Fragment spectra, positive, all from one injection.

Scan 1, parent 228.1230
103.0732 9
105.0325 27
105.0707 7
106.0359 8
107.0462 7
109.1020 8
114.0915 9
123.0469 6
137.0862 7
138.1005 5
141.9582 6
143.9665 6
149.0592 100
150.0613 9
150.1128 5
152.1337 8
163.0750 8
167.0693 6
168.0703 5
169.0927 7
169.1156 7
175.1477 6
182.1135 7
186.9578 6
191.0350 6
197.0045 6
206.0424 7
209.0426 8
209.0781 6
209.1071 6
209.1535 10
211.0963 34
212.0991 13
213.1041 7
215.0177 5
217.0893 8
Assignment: The ion is C11H18NO4+. Confidence 0.97. Eluted at 1.0 min.
Annotated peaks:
m/z 211.0963 C11H15O4+ loss of NH3
m/z 167.0693 C9H11O3+ loss of C2H7NO
m/z 163.0750 C10H11O2+ loss of CH7NO2
m/z 149.0592 C9H9O2+ loss of C2H9NO2
m/z 114.0915 C6H12NO+
m/z 105.0325 C7H5O+

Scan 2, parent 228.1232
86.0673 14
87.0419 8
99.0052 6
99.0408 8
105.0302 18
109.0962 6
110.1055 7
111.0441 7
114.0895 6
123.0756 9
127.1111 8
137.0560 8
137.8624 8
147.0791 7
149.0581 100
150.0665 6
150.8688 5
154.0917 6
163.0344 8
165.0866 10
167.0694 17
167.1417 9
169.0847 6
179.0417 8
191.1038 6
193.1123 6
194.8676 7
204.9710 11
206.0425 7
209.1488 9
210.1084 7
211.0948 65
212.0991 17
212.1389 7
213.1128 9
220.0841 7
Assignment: The ion is C11H18NO4+. Confidence 0.96. Eluted at 1.1 min.
Annotated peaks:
m/z 211.0948 C11H15O4+ loss of NH3
m/z 169.0847 C9H13O3+ loss of C2H5NO
m/z 167.0694 C9H11O3+ loss of C2H7NO
m/z 149.0581 C9H9O2+ loss of C2H9NO2
m/z 147.0791 C10H11O+ loss of CH7NO3
m/z 127.1111 C8H15O+
m/z 111.0441 C6H7O2+

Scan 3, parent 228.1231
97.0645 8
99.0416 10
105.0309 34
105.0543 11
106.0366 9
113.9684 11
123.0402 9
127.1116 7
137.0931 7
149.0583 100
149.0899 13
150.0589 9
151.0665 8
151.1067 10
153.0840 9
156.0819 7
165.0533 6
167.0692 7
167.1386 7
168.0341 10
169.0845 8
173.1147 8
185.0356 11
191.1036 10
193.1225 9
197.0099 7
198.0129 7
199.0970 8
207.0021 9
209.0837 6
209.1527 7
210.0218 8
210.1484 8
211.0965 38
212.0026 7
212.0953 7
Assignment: The ion is C11H18NO4+. Confidence 0.97. Eluted at 1.6 min.
Annotated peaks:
m/z 211.0965 C11H15O4+ loss of NH3
m/z 169.0845 C9H13O3+ loss of C2H5NO
m/z 167.0692 C9H11O3+ loss of C2H7NO
m/z 165.0533 C9H9O3+ loss of C2H9NO
m/z 149.0583 C9H9O2+ loss of C2H9NO2
m/z 127.1116 C8H15O+
m/z 105.0543 C4H9O3+
m/z 97.0645 C6H9O+

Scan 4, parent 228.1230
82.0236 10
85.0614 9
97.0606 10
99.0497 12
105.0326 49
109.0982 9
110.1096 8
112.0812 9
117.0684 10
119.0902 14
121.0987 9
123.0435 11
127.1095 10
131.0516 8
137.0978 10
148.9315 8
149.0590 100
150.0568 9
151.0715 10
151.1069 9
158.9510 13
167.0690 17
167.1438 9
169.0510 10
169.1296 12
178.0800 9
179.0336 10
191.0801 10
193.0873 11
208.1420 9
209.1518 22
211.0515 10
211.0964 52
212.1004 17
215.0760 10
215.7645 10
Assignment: The ion is C11H18NO4+. Confidence 0.97. Eluted at 1.9 min.
Annotated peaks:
m/z 211.0964 C11H15O4+ loss of NH3
m/z 167.0690 C9H11O3+ loss of C2H7NO
m/z 149.0590 C9H9O2+ loss of C2H9NO2
m/z 123.0435 C7H7O2+
m/z 117.0684 C9H9+
m/z 105.0326 C7H5O+

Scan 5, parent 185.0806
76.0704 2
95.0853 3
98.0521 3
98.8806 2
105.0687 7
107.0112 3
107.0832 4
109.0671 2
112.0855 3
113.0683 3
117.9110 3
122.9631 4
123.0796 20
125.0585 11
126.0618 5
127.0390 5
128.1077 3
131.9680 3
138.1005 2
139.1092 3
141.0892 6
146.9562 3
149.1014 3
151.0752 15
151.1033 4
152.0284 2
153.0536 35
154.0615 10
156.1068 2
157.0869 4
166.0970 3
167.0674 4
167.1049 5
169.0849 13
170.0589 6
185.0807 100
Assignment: The ion is C9H13O4+. Confidence 0.99. Eluted at 2.3 min.
Annotated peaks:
m/z 185.0807 C9H13O4+ precursor
m/z 154.0615 C8H10O3+•
m/z 153.0536 C8H9O3+ loss of CH4O
m/z 127.0390 C6H7O3+ loss of C3H6O
m/z 125.0585 C7H9O2+ loss of C2H4O2
m/z 123.0796 C8H11O+ loss of CH2O3
m/z 105.0687 C8H9+ loss of CH4O4
m/z 95.0853 C7H11+ loss of C2H2O4

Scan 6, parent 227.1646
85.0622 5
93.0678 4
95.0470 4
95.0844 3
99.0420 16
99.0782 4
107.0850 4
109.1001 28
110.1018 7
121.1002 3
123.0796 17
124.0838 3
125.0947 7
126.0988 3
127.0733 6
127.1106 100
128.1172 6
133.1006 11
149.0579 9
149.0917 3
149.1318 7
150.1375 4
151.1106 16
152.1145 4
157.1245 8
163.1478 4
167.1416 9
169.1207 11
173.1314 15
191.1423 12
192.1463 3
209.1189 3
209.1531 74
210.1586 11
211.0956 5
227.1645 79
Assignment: The ion is C13H23O3+. Confidence 1.00. Eluted at 3.0 min.
Annotated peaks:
m/z 227.1645 C13H23O3+ precursor
m/z 209.1531 C13H21O2+ loss of H2O
m/z 191.1423 C13H19O+ loss of 2 H2O
m/z 173.1314 C13H17+ loss of 3 H2O
m/z 169.1207 C10H17O2+ loss of C3H6O
m/z 167.1416 C11H19O+ loss of C2H4O2
m/z 151.1106 C10H15O+ loss of C3H8O2
m/z 149.1318 C11H17+ loss of C2H6O3
m/z 133.1006 C10H13+ loss of C3H10O3
m/z 127.1106 C8H15O+
m/z 125.0947 C8H13O+
m/z 123.0796 C8H11O+
m/z 109.1001 C8H13+

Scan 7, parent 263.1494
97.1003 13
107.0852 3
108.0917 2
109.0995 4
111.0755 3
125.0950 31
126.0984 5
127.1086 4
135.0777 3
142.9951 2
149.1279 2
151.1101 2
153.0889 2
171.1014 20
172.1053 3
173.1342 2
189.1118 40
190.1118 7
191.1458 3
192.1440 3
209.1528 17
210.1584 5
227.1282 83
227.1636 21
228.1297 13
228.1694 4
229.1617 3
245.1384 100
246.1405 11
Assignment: C12H23O6+; most likely C12H22O6 as [M+H]+. No structure assigned. Class: Hydroxy acids and derivatives. Confidence 0.98. Eluted at 3.0 min.
Annotated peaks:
m/z 245.1384 C12H21O5+ loss of H2O
m/z 227.1282 C12H19O4+ loss of 2 H2O
m/z 189.1118 C9H17O4+ loss of C3H6O2
m/z 171.1014 C9H15O3+ loss of C3H8O3
m/z 125.0950 C8H13O+
m/z 97.1003 C7H13+

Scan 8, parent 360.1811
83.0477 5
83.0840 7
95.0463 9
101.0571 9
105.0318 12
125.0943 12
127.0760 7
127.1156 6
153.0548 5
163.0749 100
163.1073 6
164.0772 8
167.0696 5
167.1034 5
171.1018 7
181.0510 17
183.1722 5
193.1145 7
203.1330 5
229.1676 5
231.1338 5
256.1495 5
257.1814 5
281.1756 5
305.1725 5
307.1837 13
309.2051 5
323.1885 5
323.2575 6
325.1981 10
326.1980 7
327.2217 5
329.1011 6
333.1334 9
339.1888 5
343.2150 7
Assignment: The ion is C20H26NO5+. Confidence 0.92. Eluted at 3.8 min.
Structure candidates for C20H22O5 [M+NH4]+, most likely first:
Di(propylene glycol) dibenzoate, CC(COCC(C)OC(=O)c1ccccc1)OC(=O)c1ccccc1 0.19
none of these 0.81
Annotated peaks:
m/z 305.1725 C18H25O4+ loss of C2HNO
m/z 181.0510 C12H7NO+•
m/z 171.1018 C9H15O3+
m/z 167.0696 C9H11O3+
m/z 163.0749 C10H11O2+
m/z 153.0548 C8H9O3+

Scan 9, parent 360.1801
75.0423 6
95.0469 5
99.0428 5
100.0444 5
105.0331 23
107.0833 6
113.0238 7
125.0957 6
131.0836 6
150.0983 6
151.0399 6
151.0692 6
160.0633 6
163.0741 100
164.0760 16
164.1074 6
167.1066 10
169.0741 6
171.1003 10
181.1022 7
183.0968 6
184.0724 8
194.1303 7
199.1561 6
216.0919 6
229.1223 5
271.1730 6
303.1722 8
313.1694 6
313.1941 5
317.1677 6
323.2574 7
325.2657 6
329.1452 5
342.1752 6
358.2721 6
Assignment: The ion is C20H26NO5+. Confidence 0.94. Eluted at 4.4 min.
Annotated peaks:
m/z 229.1223 C15H17O2+
m/z 171.1003 C9H15O3+
m/z 167.1066 C10H15O2+
m/z 163.0741 C10H11O2+
m/z 125.0957 C8H13O+
m/z 113.0238 C5H5O3+
m/z 105.0331 C7H5O+
m/z 99.0428 C5H7O2+

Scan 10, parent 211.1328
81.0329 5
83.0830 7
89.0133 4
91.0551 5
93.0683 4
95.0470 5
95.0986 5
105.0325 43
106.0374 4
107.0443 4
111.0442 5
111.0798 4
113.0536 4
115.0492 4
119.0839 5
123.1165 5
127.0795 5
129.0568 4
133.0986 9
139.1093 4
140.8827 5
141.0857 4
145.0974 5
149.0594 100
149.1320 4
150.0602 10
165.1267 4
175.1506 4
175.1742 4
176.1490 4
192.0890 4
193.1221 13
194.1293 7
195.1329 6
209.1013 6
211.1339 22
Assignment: The ion is C12H19O3+. Confidence 1.00. Eluted at 4.5 min.
Annotated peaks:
m/z 211.1339 C12H19O3+ precursor
m/z 193.1221 C12H17O2+ loss of H2O
m/z 165.1267 C11H17O+ loss of CH2O2
m/z 149.1320 C11H17+ loss of CH2O3
m/z 149.0594 C9H9O2+ loss of C3H10O
m/z 123.1165 C9H15+ loss of C3H4O3
m/z 111.0798 C7H11O+
m/z 111.0442 C6H7O2+
m/z 105.0325 C7H5O+
m/z 81.0329 C5H5O+

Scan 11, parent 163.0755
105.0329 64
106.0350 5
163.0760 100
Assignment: The ion is C10H11O2+. May be an in-source fragment. Confidence 1.00. Eluted at 6.0 min.
Annotated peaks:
m/z 163.0760 C10H11O2+ precursor
m/z 105.0329 C7H5O+ loss of C3H6O

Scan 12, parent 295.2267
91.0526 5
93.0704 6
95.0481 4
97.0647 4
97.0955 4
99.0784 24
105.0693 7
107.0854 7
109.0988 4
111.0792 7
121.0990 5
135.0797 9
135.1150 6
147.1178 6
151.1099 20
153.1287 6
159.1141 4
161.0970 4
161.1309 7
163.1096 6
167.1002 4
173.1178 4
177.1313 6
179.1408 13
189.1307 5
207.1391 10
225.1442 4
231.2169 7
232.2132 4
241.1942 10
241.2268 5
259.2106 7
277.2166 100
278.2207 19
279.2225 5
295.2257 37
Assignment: The ion is C18H31O3+. Confidence 1.00. Eluted at 6.2 min.
Annotated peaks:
m/z 295.2257 C18H31O3+ precursor
m/z 277.2166 C18H29O2+ loss of H2O
m/z 241.1942 C18H25+ loss of 3 H2O
m/z 161.1309 C12H17+
m/z 135.0797 C9H11O+
m/z 111.0792 C7H11O+
m/z 107.0854 C8H11+
m/z 105.0693 C8H9+
m/z 97.0647 C6H9O+
m/z 95.0481 C6H7O+
m/z 93.0704 C7H9+

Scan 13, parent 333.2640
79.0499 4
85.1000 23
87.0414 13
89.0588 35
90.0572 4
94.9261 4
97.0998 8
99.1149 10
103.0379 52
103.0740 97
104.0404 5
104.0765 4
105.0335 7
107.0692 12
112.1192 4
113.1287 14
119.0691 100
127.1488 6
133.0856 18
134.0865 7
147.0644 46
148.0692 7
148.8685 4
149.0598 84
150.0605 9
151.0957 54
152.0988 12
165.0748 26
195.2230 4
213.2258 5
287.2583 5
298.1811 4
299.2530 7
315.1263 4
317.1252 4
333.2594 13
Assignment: C18H37O5+; most likely C18H36O5 as [M+H]+. No structure assigned. Confidence 0.96. Eluted at 6.8 min.
Structure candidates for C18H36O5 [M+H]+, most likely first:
2-[2-(2-dodecoxyethoxy)ethoxy]acetic acid, CCCCCCCCCCCCOCCOCCOCC(=O)O 0.29
none of these 0.71
Annotated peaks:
m/z 333.2594 C18H37O5+ precursor
m/z 287.2583 C17H35O3+ loss of CH2O2
m/z 165.0748 C6H13O5+
m/z 151.0957 C6H15O4+
m/z 147.0644 C6H11O4+
m/z 119.0691 C5H11O3+
m/z 107.0692 C4H11O3+
m/z 105.0335 C7H5O+
m/z 103.0740 C5H11O2+
m/z 103.0379 C4H7O3+
m/z 97.0998 C7H13+
m/z 85.1000 C6H13+

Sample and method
Sample origin: Homo sapiens
Mass spectrometer: maXis
Preparation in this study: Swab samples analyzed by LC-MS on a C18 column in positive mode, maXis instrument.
Material: skin swab, chest
Method: C18 column, positive mode, maXis
Data set: Surferbiome London
Accession: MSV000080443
